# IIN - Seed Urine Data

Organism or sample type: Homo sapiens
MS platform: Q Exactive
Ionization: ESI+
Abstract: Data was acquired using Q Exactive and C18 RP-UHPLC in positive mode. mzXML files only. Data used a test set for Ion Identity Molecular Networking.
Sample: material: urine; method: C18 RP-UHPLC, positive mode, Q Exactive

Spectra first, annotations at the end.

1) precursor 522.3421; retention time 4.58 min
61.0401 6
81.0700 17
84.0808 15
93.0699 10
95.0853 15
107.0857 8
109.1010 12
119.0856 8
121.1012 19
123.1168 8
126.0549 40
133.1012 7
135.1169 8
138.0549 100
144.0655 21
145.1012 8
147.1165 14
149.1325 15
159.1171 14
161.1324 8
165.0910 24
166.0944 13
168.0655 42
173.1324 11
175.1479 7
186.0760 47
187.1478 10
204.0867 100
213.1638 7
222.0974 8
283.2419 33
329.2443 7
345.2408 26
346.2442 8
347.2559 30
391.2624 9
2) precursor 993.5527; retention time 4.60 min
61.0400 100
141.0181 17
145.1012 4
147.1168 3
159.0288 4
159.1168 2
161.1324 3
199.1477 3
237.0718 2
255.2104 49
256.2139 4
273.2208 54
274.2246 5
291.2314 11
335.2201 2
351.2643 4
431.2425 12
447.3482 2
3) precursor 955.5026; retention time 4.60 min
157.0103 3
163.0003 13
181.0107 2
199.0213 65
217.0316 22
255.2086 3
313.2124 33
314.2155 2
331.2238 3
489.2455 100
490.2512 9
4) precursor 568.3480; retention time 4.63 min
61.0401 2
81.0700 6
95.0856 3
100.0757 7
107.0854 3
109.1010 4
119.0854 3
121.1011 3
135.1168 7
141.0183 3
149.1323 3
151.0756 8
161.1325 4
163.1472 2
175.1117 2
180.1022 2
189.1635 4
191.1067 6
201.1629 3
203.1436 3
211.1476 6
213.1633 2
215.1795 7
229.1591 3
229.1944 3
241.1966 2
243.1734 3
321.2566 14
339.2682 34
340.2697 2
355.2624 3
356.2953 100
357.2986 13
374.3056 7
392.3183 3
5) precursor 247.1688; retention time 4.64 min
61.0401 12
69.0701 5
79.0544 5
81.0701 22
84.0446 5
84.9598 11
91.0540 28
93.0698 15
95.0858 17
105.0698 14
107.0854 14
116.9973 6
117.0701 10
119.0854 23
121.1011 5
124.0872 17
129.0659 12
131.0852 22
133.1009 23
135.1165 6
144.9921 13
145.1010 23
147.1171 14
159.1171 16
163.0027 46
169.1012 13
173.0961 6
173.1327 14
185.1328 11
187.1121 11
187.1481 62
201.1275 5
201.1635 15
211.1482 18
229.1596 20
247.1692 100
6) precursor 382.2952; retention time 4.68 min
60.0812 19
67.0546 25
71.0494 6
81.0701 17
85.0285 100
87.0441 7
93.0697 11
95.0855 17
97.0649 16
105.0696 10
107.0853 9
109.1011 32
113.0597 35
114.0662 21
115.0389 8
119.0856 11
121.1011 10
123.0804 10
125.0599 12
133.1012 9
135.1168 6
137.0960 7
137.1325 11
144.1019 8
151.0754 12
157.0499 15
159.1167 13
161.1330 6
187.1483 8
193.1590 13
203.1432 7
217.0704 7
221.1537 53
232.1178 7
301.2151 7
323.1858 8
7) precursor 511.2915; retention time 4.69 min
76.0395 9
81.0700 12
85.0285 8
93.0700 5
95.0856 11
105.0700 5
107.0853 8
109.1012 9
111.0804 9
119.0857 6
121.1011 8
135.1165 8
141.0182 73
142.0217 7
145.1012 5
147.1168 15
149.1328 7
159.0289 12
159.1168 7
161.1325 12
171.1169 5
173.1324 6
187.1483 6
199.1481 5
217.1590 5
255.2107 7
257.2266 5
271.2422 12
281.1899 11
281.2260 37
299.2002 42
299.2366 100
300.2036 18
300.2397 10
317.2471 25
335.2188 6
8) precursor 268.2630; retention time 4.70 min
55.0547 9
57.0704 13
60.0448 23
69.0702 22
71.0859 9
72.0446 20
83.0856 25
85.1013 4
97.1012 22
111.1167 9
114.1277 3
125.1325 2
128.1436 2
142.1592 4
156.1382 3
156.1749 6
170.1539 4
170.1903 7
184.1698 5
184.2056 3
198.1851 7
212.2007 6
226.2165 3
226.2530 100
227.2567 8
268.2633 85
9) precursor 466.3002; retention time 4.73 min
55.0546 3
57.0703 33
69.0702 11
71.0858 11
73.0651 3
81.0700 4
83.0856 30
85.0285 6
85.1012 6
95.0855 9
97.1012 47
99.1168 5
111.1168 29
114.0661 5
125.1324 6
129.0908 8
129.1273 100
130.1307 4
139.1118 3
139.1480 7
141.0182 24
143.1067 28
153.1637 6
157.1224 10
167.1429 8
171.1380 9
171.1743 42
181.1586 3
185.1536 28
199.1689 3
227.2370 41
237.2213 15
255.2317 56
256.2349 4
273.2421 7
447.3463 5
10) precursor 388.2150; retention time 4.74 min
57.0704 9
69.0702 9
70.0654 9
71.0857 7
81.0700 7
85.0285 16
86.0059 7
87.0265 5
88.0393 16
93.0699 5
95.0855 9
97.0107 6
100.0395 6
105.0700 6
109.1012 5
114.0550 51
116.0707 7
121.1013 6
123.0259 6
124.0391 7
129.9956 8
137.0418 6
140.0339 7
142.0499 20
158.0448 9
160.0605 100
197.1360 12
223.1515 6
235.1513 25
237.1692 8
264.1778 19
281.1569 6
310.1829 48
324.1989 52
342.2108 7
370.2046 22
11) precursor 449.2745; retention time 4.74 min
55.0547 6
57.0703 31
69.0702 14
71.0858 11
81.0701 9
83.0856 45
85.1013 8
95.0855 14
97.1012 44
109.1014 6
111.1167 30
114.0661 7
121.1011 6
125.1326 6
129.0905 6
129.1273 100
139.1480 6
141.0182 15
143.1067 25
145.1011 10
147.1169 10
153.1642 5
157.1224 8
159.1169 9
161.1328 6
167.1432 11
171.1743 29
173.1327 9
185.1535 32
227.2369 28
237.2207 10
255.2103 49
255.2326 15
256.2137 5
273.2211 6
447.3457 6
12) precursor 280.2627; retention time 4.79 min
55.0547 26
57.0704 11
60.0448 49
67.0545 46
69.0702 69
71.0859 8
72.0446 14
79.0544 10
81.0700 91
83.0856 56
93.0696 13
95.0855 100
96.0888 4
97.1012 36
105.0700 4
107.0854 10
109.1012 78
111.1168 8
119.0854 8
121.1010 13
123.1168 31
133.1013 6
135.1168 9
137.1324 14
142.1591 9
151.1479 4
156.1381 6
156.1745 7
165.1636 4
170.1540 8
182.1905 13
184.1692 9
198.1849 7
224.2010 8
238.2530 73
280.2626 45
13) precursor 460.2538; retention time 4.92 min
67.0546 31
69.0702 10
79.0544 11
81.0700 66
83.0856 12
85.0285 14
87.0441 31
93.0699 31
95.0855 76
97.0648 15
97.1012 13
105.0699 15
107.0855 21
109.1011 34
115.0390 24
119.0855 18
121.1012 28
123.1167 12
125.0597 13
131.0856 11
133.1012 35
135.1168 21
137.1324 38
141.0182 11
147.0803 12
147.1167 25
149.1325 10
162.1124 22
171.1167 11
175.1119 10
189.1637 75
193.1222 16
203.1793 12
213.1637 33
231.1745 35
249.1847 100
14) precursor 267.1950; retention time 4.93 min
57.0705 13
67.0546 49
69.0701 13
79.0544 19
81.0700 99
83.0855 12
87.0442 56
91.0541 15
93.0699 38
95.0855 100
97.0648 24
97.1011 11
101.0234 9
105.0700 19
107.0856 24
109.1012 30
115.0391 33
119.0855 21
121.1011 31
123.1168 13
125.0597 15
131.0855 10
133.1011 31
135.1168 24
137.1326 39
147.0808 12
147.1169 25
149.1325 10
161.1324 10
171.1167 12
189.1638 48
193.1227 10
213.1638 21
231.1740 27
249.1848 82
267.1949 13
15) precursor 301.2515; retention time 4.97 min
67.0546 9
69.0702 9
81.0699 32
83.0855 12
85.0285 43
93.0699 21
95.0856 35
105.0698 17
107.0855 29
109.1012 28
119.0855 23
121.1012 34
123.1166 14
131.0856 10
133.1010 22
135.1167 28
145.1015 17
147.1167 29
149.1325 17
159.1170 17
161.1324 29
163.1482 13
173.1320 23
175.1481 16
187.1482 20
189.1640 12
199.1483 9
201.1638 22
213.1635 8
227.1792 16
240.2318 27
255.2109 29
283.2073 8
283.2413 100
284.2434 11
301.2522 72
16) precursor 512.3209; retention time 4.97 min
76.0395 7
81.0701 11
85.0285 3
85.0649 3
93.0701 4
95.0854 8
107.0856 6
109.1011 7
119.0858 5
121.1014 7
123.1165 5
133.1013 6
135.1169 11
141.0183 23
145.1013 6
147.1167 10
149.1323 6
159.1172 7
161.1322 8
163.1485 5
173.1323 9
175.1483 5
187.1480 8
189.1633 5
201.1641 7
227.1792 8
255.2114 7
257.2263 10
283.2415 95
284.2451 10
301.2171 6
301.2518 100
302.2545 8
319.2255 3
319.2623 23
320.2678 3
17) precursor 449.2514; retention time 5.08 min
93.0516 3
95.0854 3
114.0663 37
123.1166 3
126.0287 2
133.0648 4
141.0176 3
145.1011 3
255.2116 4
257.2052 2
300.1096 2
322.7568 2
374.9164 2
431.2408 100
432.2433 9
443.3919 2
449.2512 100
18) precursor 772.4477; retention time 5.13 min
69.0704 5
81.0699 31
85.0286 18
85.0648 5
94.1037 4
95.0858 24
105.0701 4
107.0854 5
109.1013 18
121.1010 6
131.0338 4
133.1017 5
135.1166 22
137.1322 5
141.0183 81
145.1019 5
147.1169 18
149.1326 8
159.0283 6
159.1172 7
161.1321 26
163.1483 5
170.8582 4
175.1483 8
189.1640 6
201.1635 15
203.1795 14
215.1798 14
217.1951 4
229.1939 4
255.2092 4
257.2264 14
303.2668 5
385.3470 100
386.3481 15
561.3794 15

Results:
1 (522.3421): C29H48NO7+; most likely C29H47NO7 as [M+H]+. No structure assigned.
Peaks:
  81.0700 C6H9+
  84.0808 C5H10N+
  93.0699 C7H9+
  95.0853 C7H11+
  107.0857 C8H11+
  109.1010 C8H13+
  119.0856 C9H11+
  121.1012 C9H13+
  123.1168 C9H15+
  126.0549 C6H8NO2+
  133.1012 C10H13+
  135.1169 C10H15+
  138.0549 C7H8NO2+
  144.0655 C6H10NO3+
  145.1012 C11H13+
  147.1165 C11H15+
  149.1325 C11H17+
  159.1171 C12H15+
  161.1324 C12H17+
  165.0910 C10H13O2+
  168.0655 C8H10NO3+
  173.1324 C13H17+
  175.1479 C13H19+
  186.0760 C8H12NO4+
  187.1478 C14H19+
  204.0867 C8H14NO5+
  213.1638 C16H21+
  222.0974 C8H16NO6+
  283.2419 C21H31+
  345.2408 C22H33O3+
  391.2624 C27H35O2+
2 (993.5527): Unassigned.
3 (955.5026): The ion is C50H76NaO16+. Likely class: Steroids and steroid derivatives.
Peaks:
  163.0003 C6H4NaO4+
  199.0213 C6H8NaO6+
  217.0316 C6H10NaO7+
  313.2124 C19H30NaO2+
  489.2455 C25H38NaO8+
4 (568.3480): C30H50NO9+; most likely C30H49NO9 as [M+H]+. No structure assigned. Likely class: Steroids and steroid derivatives.
Ranked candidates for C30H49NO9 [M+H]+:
  CC(CCC(N)=O)C1CCC2C3CCC4CC(OC5OC(C(=O)O)C(O)C(O)C5O)CCC4(C)C3CC(O)C12C (in silico), p=0.20
  not listed, p=0.80
Peaks:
  81.0700 C6H9+
  100.0757 C5H10NO+
  135.1168 C10H15+
  151.0756 C9H11O2+
  191.1067 C12H15O2+
  211.1476 C16H19+
  215.1795 C16H23+
  339.2682 C24H35O+
  356.2953 C24H38NO+
  374.3056 C24H40NO2+
5 (247.1688): The ion is C16H23O2+.
Peaks:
  69.0701 C5H9+
  79.0544 C6H7+
  81.0701 C6H9+
  91.0540 C7H7+
  93.0698 C7H9+
  95.0858 C7H11+
  105.0698 C8H9+
  107.0854 C8H11+
  117.0701 C9H9+
  119.0854 C9H11+
  121.1011 C9H13+
  131.0852 C10H11+
  133.1009 C10H13+
  135.1165 C10H15+
  145.1010 C11H13+
  147.1171 C11H15+
  159.1171 C12H15+ (loss of C4H8O2)
  169.1012 C13H13+ (loss of C3H10O2)
  173.0961 C12H13O+ (loss of C4H10O)
  173.1327 C13H17+ (loss of C3H6O2)
  185.1328 C14H17+ (loss of C2H6O2)
  187.1121 C13H15O+ (loss of C3H8O)
  187.1481 C14H19+ (loss of C2H4O2)
  201.1275 C14H17O+ (loss of C2H6O)
  201.1635 C15H21+ (loss of CH2O2)
  211.1482 C16H19+ (loss of 2 H2O)
  229.1596 C16H21O+ (loss of H2O)
  247.1692 C16H23O2+ precursor
6 (382.2952): The ion is C22H40NO4+.
Peaks:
  60.0812 C3H10N+
  67.0546 C5H7+
  71.0494 C4H7O+
  81.0701 C6H9+
  85.0285 C4H5O2+
  87.0441 C4H7O2+
  93.0697 C7H9+
  95.0855 C7H11+
  97.0649 C6H9O+
  105.0696 C8H9+
  107.0853 C8H11+
  109.1011 C8H13+
  113.0597 C6H9O2+
  115.0389 C5H7O3+
  119.0856 C9H11+
  121.1011 C9H13+
  123.0804 C8H11O+
  125.0599 C7H9O2+
  133.1012 C10H13+
  135.1168 C10H15+
  137.0960 C9H13O+
  137.1325 C10H17+
  144.1019 C7H14NO2+
  151.0754 C9H11O2+
  157.0499 C7H9O4+
  159.1167 C12H15+
  161.1330 C12H17+
  187.1483 C14H19+
  193.1590 C13H21O+
  203.1432 C14H19O+
  221.1537 C14H21O2+
  301.2151 C20H29O2+ (loss of C2H11NO2)
7 (511.2915): C27H43O9+; most likely C27H42O9 as [M+H]+. No structure assigned. Likely class: Steroids and steroid derivatives.
Ranked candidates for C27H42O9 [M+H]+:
  17alpha-hydroxypregnanolone glucuronide, CC(=O)C1(O)CCC2C3CCC4CC(OC5OC(C(=O)O)C(O)C(O)C5O)CCC4(C)C3CCC21C, p=0.18
  CC12CCC(O)CC1CCC1C2CCC2(C)C(C(=O)COC3OC(C(=O)O)C(O)C(O)C3O)CCC12, p=0.07
  CC12CCC(OC3OC(C(=O)O)C(O)C(O)C3O)CC1CCC1C2CCC2(C)C(C(=O)CO)CCC12, p=0.04
  not listed, p=0.71
Peaks:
  81.0700 C6H9+
  85.0285 C4H5O2+
  93.0700 C7H9+
  95.0856 C7H11+
  105.0700 C8H9+
  107.0853 C8H11+
  109.1012 C8H13+
  111.0804 C7H11O+
  119.0857 C9H11+
  121.1011 C9H13+
  135.1165 C10H15+
  141.0182 C6H5O4+
  145.1012 C11H13+
  147.1168 C11H15+
  149.1328 C11H17+
  159.0289 C6H7O5+
  159.1168 C12H15+
  161.1325 C12H17+
  171.1169 C13H15+
  173.1324 C13H17+
  187.1483 C14H19+
  199.1481 C15H19+
  217.1590 C15H21O+
  255.2107 C19H27+
  257.2266 C19H29+
  271.2422 C20H31+
  281.1899 C20H25O+
  281.2260 C21H29+
  299.2002 C20H27O2+
  299.2366 C21H31O+
  317.2471 C21H33O2+
8 (268.2630): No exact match. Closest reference: N-(10-hydroxy-10-methylundecyl)acetamide, CC(=O)NCCCCCCCCCC(C)(C)O ([M+H-H2O]+ 226.2165), shifted by +42.0470 (+C3H6). Ion formula C17H34NO+.
Peaks:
  55.0547 C4H7+
  57.0704 C4H9+
  60.0448 C2H6NO+
  69.0702 C5H9+
  71.0859 C5H11+
  72.0446 C3H6NO+
  83.0856 C6H11+
  85.1013 C6H13+
  97.1012 C7H13+
  111.1167 C8H15+
  114.1277 C7H16N+
  125.1325 C9H17+
  128.1436 C8H18N+
  142.1592 C9H20N+
  156.1382 C9H18NO+
  156.1749 C10H22N+
  170.1539 C10H20NO+ (loss of C7H14)
  170.1903 C11H24N+ (loss of C6H10O)
  184.1698 C11H22NO+ (loss of C6H12)
  184.2056 C12H26N+ (loss of C5H8O)
  198.1851 C12H24NO+ (loss of C5H10)
  212.2007 C13H26NO+ (loss of C4H8)
  226.2165 C14H28NO+ (loss of C3H6)
  226.2530 C15H32N+ (loss of C2H2O)
  268.2633 C17H34NO+ precursor
9 (466.3002): C22H44NO9+; most likely C22H40O9 as [M+NH4]+. No structure assigned.
Peaks:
  57.0703 C4H9+
  69.0702 C5H9+
  71.0858 C5H11+
  81.0700 C6H9+
  83.0856 C6H11+
  85.0285 C4H5O2+
  85.1012 C6H13+
  95.0855 C7H11+
  97.1012 C7H13+
  99.1168 C7H15+
  111.1168 C8H15+
  125.1324 C9H17+
  129.0908 C7H13O2+
  129.1273 C8H17O+
  139.1480 C10H19+
  141.0182 C6H5O4+
  143.1067 C8H15O2+
  153.1637 C11H21+
  157.1224 C9H17O2+
  167.1429 C11H19O+
  171.1380 C10H19O2+
  171.1743 C11H23O+
  185.1536 C11H21O2+
  227.2370 C15H31O+
  237.2213 C16H29O+
  255.2317 C16H31O2+
  273.2421 C16H33O3+
10 (388.2150): Best ion formula, uncertain: C19H34NO5S+. Another ion of the same compound would help confirm this.
Peaks:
  57.0704 C4H9+
  69.0702 C5H9+
  70.0654 C4H8N+
  71.0857 C5H11+
  81.0700 C6H9+
  85.0285 C4H5O2+
  86.0059 C3H4NS+
  87.0265 C4H7S+
  88.0393 C3H6NO2+
  93.0699 C7H9+
  95.0855 C7H11+
  97.0107 C5H5S+
  100.0395 C4H6NO2+
  105.0700 C8H9+
  109.1012 C8H13+
  114.0550 C5H8NO2+
  116.0707 C5H10NO2+
  121.1013 C9H13+
  123.0259 C7H7S+
  124.0391 C6H6NO2+
  129.9956 C4H4NO2S+
  137.0418 C8H9S+
  140.0339 C6H6NO3+
  142.0499 C6H8NO3+
  158.0448 C6H8NO4+
  160.0605 C6H10NO4+
  197.1360 C12H21S+
  223.1515 C14H23S+
  235.1513 C15H23S+
  237.1692 C11H25O5+
  264.1778 C16H26NS+
  281.1569 C16H25O2S+
  310.1829 C17H28NO2S+ (loss of C2H6O3)
  324.1989 C18H30NO2S+ (loss of CH2O2 + H2O)
  342.2108 C18H32NO3S+ (loss of CH2O2)
  370.2046 C19H32NO4S+ (loss of H2O)
11 (449.2745): The ion is C22H41O9+. Another ion of the same compound would help confirm this.
Peaks:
  55.0547 C4H7+
  57.0703 C4H9+
  69.0702 C5H9+
  71.0858 C5H11+
  81.0701 C6H9+
  83.0856 C6H11+
  85.1013 C6H13+
  95.0855 C7H11+
  97.1012 C7H13+
  109.1014 C8H13+
  111.1167 C8H15+
  121.1011 C9H13+
  125.1326 C9H17+
  129.0905 C7H13O2+
  129.1273 C8H17O+
  139.1480 C10H19+
  141.0182 C6H5O4+
  143.1067 C8H15O2+
  145.1011 C11H13+
  147.1169 C11H15+
  153.1642 C11H21+
  157.1224 C9H17O2+
  159.1169 C12H15+
  161.1328 C12H17+
  167.1432 C11H19O+
  171.1743 C11H23O+
  173.1327 C13H17+
  185.1535 C11H21O2+
  227.2369 C15H31O+
  237.2207 C16H29O+
  255.2103 C19H27+
  255.2326 C16H31O2+
  273.2211 C19H29O+
12 (280.2627): C18H34NO+; most likely C18H33NO as [M+H]+. No structure assigned.
Peaks:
  55.0547 C4H7+
  57.0704 C4H9+
  60.0448 C2H6NO+
  67.0545 C5H7+
  69.0702 C5H9+
  71.0859 C5H11+
  72.0446 C3H6NO+
  79.0544 C6H7+
  81.0700 C6H9+
  83.0856 C6H11+
  93.0696 C7H9+
  95.0855 C7H11+
  97.1012 C7H13+
  105.0700 C8H9+
  107.0854 C8H11+
  109.1012 C8H13+
  111.1168 C8H15+
  119.0854 C9H11+
  121.1010 C9H13+
  123.1168 C9H15+
  133.1013 C10H13+
  135.1168 C10H15+
  137.1324 C10H17+
  142.1591 C9H20N+
  156.1381 C9H18NO+
  156.1745 C10H22N+
  165.1636 C12H21+
  170.1540 C10H20NO+
  182.1905 C12H24N+ (loss of C6H10O)
  184.1692 C11H22NO+ (loss of C7H12)
  198.1849 C12H24NO+ (loss of C6H10)
  224.2010 C14H26NO+ (loss of C4H8)
  238.2530 C16H32N+ (loss of C2H2O)
  280.2626 C18H34NO+ precursor
13 (460.2538): The ion is C22H38NO9+.
Peaks:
  67.0546 C5H7+
  69.0702 C5H9+
  79.0544 C6H7+
  81.0700 C6H9+
  83.0856 C6H11+
  85.0285 C4H5O2+
  87.0441 C4H7O2+
  93.0699 C7H9+
  95.0855 C7H11+
  97.0648 C6H9O+
  97.1012 C7H13+
  105.0699 C8H9+
  107.0855 C8H11+
  109.1011 C8H13+
  115.0390 C5H7O3+
  119.0855 C9H11+
  121.1012 C9H13+
  123.1167 C9H15+
  125.0597 C7H9O2+
  131.0856 C10H11+
  133.1012 C10H13+
  135.1168 C10H15+
  137.1324 C10H17+
  141.0182 C6H5O4+
  147.0803 C10H11O+
  147.1167 C11H15+
  149.1325 C11H17+
  162.1124 C7H16NO3+
  171.1167 C13H15+
  175.1119 C12H15O+
  189.1637 C14H21+
  193.1222 C12H17O2+
  203.1793 C15H23+
  213.1637 C16H21+
  231.1745 C16H23O+
  249.1847 C16H25O2+
14 (267.1950): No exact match. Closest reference: FA 17:2;O ([M+H-H2O]+ 265.2162), shifted by +1.9793 (+O -CH2). That gives C16H27O3+. The link is tentative.
Peaks:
  57.0705 C4H9+
  67.0546 C5H7+
  69.0701 C5H9+
  79.0544 C6H7+
  81.0700 C6H9+
  83.0855 C6H11+
  87.0442 C4H7O2+
  91.0541 C7H7+
  93.0699 C7H9+
  95.0855 C7H11+
  97.0648 C6H9O+
  97.1011 C7H13+
  105.0700 C8H9+
  107.0856 C8H11+
  109.1012 C8H13+
  119.0855 C9H11+
  121.1011 C9H13+
  123.1168 C9H15+
  125.0597 C7H9O2+
  131.0855 C10H11+
  133.1011 C10H13+
  135.1168 C10H15+
  137.1326 C10H17+
  147.1169 C11H15+
  149.1325 C11H17+
  193.1227 C12H17O2+ (loss of C4H10O)
  231.1740 C16H23O+ (loss of 2 H2O)
  267.1949 C16H27O3+ precursor
15 (301.2515): The ion is C21H33O+. Likely class: Steroids and steroid derivatives. May be an in-source fragment of 16.
Peaks:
  67.0546 C5H7+
  69.0702 C5H9+
  81.0699 C6H9+
  83.0855 C6H11+
  93.0699 C7H9+
  95.0856 C7H11+
  105.0698 C8H9+
  107.0855 C8H11+
  109.1012 C8H13+
  119.0855 C9H11+
  121.1012 C9H13+
  123.1166 C9H15+
  131.0856 C10H11+
  133.1010 C10H13+
  135.1167 C10H15+
  145.1015 C11H13+
  147.1167 C11H15+
  149.1325 C11H17+
  159.1170 C12H15+
  161.1324 C12H17+
  163.1482 C12H19+
  173.1320 C13H17+
  175.1481 C13H19+
  187.1482 C14H19+
  189.1640 C14H21+
  199.1483 C15H19+
  201.1638 C15H21+
  213.1635 C16H21+ (loss of C5H12O)
  227.1792 C17H23+ (loss of C4H10O)
  255.2109 C19H27+ (loss of C2H6O)
  283.2413 C21H31+ (loss of H2O)
  301.2522 C21H33O+ precursor
16 (512.3209): C27H46NO8+; most likely C27H42O8 as [M+NH4]+. No structure assigned. Likely class: Steroids and steroid derivatives.
Ranked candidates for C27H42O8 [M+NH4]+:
  CC(=O)C1CCC2C3CCC4CC(OC5OC(C(=O)O)C(O)C(O)C5O)CCC4(C)C3CCC12C (in silico), p=0.19
  not listed, p=0.81
Peaks:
  81.0701 C6H9+
  93.0701 C7H9+
  95.0854 C7H11+
  107.0856 C8H11+
  109.1011 C8H13+
  119.0858 C9H11+
  121.1014 C9H13+
  123.1165 C9H15+
  133.1013 C10H13+
  135.1169 C10H15+
  141.0183 C6H5O4+
  145.1013 C11H13+
  147.1167 C11H15+
  149.1323 C11H17+
  159.1172 C12H15+
  161.1322 C12H17+
  163.1485 C12H19+
  173.1323 C13H17+
  175.1483 C13H19+
  187.1480 C14H19+
  189.1633 C14H21+
  201.1641 C15H21+
  227.1792 C17H23+
  255.2114 C19H27+
  257.2263 C19H29+
  283.2415 C21H31+
  301.2171 C20H29O2+
  301.2518 C21H33O+
  319.2623 C21H35O2+
17 (449.2514): C23H38NaO7+; most likely C23H38O7 as [M+Na]+. No structure assigned.
Ranked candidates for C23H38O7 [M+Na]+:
  CCCCCC(O)C=CC1C2CC(OO2)C1CC=CCCCC(=O)OCC(O)CO, p=0.10
  2-glyceryl-prostaglandin H2, CCCCCC(O)C=CC1C2CC(OO2)C1CC=CCCCC(=O)OC(CO)CO, p=0.07
  Prostaglandin E2-1-glyceryl ester, CCCCCC(O)C=CC1C(O)CC(=O)C1CC=CCCCC(=O)OCC(O)CO, p=0.05
  not listed, p=0.78
Peaks:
  255.2116 C19H27+
  431.2408 C23H36NaO6+ (loss of H2O)
  449.2512 C23H38NaO7+ precursor
18 (772.4477): C39H66NO14+; most likely C39H62O14 as [M+NH4]+. No structure assigned. Likely class: Steroids and steroid derivatives.
Peaks:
  69.0704 C5H9+
  81.0699 C6H9+
  85.0286 C4H5O2+
  85.0648 C5H9O+
  95.0858 C7H11+
  105.0701 C8H9+
  107.0854 C8H11+
  109.1013 C8H13+
  121.1010 C9H13+
  131.0338 C5H7O4+
  133.1017 C10H13+
  135.1166 C10H15+
  137.1322 C10H17+
  141.0183 C6H5O4+
  145.1019 C11H13+
  147.1169 C11H15+
  149.1326 C11H17+
  159.0283 C6H7O5+
  159.1172 C12H15+
  161.1321 C12H17+
  163.1483 C12H19+
  175.1483 C13H19+
  189.1640 C14H21+
  201.1635 C15H21+
  203.1795 C15H23+
  215.1798 C16H23+
  257.2264 C19H29+
  303.2668 C21H35O+
  385.3470 C27H45O+
  561.3794 C33H53O7+
